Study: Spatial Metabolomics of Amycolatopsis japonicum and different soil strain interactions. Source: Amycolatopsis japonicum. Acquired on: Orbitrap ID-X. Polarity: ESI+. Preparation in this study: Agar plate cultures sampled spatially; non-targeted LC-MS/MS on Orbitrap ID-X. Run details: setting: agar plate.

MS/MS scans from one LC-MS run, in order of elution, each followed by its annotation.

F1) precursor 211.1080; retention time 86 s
70.065=0.12 [C4H8N+];84.081=1.00 [C5H10N+];112.076=0.04;125.071=0.30 [C6H9N2O+ (C4H6O2 lost)];126.091=0.20 [C7H12NO+ (C3H3NO2 lost)]
Composition C10H15N2O3+; not identified further.

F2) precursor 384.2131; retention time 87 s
81.070=0.14 [C6H9+];95.085=0.09 [C7H11+];107.060=0.15 [C6H7N2+];124.087=0.11 [C6H10N3+];125.071=0.18 [C6H9N2O+];127.075=0.09 [C7H11O2+];166.097=1.00 [C8H12N3O+];184.108=0.23 [C8H14N3O2+];366.201=0.09 [C18H28N3O5+ (H2O lost)];384.212=0.32 [precursor]
C18H30N3O6+; most likely C18H29N3O6 as [M+H]+. No structure assigned.

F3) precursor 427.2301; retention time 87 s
84.044=0.05 [C4H6NO+];86.096=0.06 [C5H12N+];110.071=1.00 [C5H8N3+];114.055=0.05 [C5H8NO2+];178.134=0.18 [C10H16N3+];206.129=0.05 [C11H16N3O+];223.155=0.61 [C11H19N4O+];251.150=0.61 [C12H19N4O2+];252.087=0.05 [C12H14NO5+];298.092=0.15
C18H31N6O6+; most likely C18H30N6O6 as [M+H]+. No structure assigned. Likely class: Polypeptides.

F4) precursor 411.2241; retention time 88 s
70.065=1.00 [C4H8N+];74.060=0.09 [C3H8NO+];98.061=0.05 [C5H8NO+];116.071=0.14 [C5H10NO2+];126.055=0.05 [C6H8NO2+];171.114=0.68;199.109=0.24 [C12H13N3+•];213.125=0.81 [C13H15N3+•];296.163=0.05;310.180=0.10 [C18H22N4O+•]
C19H31N4O6+; most likely C19H30N4O6 as [M+H]+. No structure assigned. Likely class: Polypeptides.
Structure candidates for C19H30N4O6 [M+H]+, most likely first: CC(O)C(N)C(=O)N1CCCC1C(=O)N1CCCC1C(=O)N1CCCC1C(=O)O (in silico) (0.22); other (0.78)

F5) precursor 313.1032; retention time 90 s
84.044=0.27 [C4H6NO+];92.049=0.05 [C6H6N+];110.060=0.12 [C6H8NO+];114.055=0.15 [C5H8NO2+];126.055=0.09 [C6H8NO2+];138.055=1.00 [C7H8NO2+];156.066=0.08 [C7H10NO3+];172.061=0.07 [C7H10NO4+];184.060=0.65 [C8H10NO4+];267.098=0.09
Composition C13H17N2O7+; not identified further.

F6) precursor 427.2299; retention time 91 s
86.096=0.08 [C5H12N+];110.071=1.00 [C5H8N3+];177.087=0.03;178.134=0.21 [C10H16N3+];201.123=0.03;206.129=0.03;223.156=0.67 [C11H19N4O+];251.150=0.58 [C12H19N4O2+];290.163=0.05;427.231=0.05 [precursor]
C18H31N6O6+; most likely C18H30N6O6 as [M+H]+. No structure assigned. Likely class: Polypeptides.

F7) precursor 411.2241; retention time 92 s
70.065=1.00 [C4H8N+];74.060=0.08 [C3H8NO+];98.060=0.05 [C5H8NO+];116.070=0.15 [C5H10NO2+];126.055=0.05 [C6H8NO2+];155.081=0.05 [C7H11N2O2+];171.113=0.69 [C8H15N2O2+];199.107=0.27 [C9H15N2O3+];213.123=0.84 [C10H17N2O3+];310.176=0.11 [C15H24N3O4+]
C19H31N4O6+; most likely C19H30N4O6 as [M+H]+. No structure assigned. Likely class: Polypeptides.
Structure candidates for C19H30N4O6 [M+H]+, most likely first: CC(O)C(N)C(=O)N1CCCC1C(=O)N1CCCC1C(=O)N1CCCC1C(=O)O (in silico) (0.22); other (0.78)

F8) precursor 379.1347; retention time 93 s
100.039=0.47 [C4H6NO2+];114.055=0.19 [C5H8NO2+];130.086=0.12 [C6H12NO2+];142.050=0.25 [C6H8NO3+];158.081=0.09 [C7H12NO3+];160.060=1.00 [C6H10NO4+];174.076=0.12 [C7H12NO4+];186.076=0.19 [C8H12NO4+];220.082=0.23 [C8H14NO6+];246.098=0.26 [C10H16NO6+]
C14H23N2O10+; most likely C14H22N2O10 as [M+H]+. No structure assigned. Likely class: Carboxylic acids and derivatives.
